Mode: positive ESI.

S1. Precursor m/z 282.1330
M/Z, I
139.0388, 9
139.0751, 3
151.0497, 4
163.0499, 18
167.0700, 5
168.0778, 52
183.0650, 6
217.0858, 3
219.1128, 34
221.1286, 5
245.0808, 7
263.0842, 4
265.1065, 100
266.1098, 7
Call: Ion formula C14H20NO5+; adduct and structure open. Another ion of the same compound would help confirm this. Eluted at 3.6 min.
Peak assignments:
  139.0388: C7H7O3+
  167.0700: C9H11O3+
  168.0778: C9H12O3+•
  183.0650: C9H11O4+
  265.1065: C14H17O5+

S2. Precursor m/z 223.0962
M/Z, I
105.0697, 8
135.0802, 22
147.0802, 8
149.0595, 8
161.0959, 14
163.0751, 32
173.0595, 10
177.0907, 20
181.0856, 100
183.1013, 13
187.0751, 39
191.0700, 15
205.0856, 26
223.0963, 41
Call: Ion formula C12H15O4+; adduct and structure open. Eluted at 3.6 min.
Peak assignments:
  105.0697: C8H9+
  135.0802: C9H11O+
  147.0802: C10H11O+
  149.0595: C9H9O2+
  161.0959: C11H13O+
  163.0751: C10H11O2+
  173.0595: C11H9O2+
  177.0907: C11H13O2+
  181.0856: C10H13O3+
  187.0751: C12H11O2+
  191.0700: C11H11O3+
  205.0856: C12H13O3+
  223.0963: C12H15O4+ (precursor)

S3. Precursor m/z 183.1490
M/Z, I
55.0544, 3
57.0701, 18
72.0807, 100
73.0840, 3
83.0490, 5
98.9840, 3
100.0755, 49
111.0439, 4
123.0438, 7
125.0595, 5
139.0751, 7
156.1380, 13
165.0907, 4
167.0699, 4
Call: Ion formula C10H19N2O+; adduct and structure open. Eluted at 3.6 min.
Peak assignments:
  57.0701: C4H9+
  72.0807: C4H10N+
  83.0490: C5H7O+
  100.0755: C5H10NO+
  156.1380: C9H18NO+

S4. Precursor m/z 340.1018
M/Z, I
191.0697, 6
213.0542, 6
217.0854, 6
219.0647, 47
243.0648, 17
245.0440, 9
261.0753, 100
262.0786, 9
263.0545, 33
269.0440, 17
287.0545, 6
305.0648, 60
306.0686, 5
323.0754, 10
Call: C15H18NO8+; most likely C15H14O8 as [M+NH4]+. No structure assigned. Eluted at 3.6 min.
Peak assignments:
  191.0697: C11H11O3+
  213.0542: C13H9O3+
  217.0854: C13H13O3+
  219.0647: C12H11O4+
  243.0648: C14H11O4+
  245.0440: C13H9O5+
  261.0753: C14H13O5+
  263.0545: C13H11O6+
  269.0440: C15H9O5+
  287.0545: C15H11O6+
  305.0648: C15H13O7+
  323.0754: C15H15O8+
Candidates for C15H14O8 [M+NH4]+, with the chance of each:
  COc1cc(O)c(C(=O)O)c(C2=CC(=O)OC2(C)CC(=O)O)c1 30%
  COc1cc(O)c2c(c1)C1(CC(=O)O)OC(=O)CC1(C)OC2=O 16%
  COc1cc(O)c2c(c1)C(=CC(=O)O)C(C)(CC(=O)O)OC2=O 14%
  COc1cc(O)c2c(c1)C1(CC(=O)OC1(C)CC(=O)O)OC2=O 6%
  something else 34%

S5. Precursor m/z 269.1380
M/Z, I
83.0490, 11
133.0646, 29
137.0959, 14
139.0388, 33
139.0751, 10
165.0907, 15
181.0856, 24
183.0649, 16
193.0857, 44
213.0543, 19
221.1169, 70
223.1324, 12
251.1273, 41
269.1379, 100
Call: Ion formula C14H21O5+; adduct and structure open. Likely class: Pyrans. Eluted at 3.6 min.
Peak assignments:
  83.0490: C5H7O+
  133.0646: C9H9O+
  137.0959: C9H13O+
  139.0388: C7H7O3+
  139.0751: C8H11O2+
  165.0907: C10H13O2+
  181.0856: C10H13O3+
  183.0649: C9H11O4+
  193.0857: C11H13O3+
  221.1169: C13H17O3+
  223.1324: C13H19O3+
  251.1273: C14H19O4+
  269.1379: C14H21O5+ (precursor)

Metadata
Source: Alternaria
MS platform: Q Exactive
Sample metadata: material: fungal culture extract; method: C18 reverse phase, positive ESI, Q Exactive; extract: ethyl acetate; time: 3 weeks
Dataset: Chemical and Genetic Fungal Diversity
Repository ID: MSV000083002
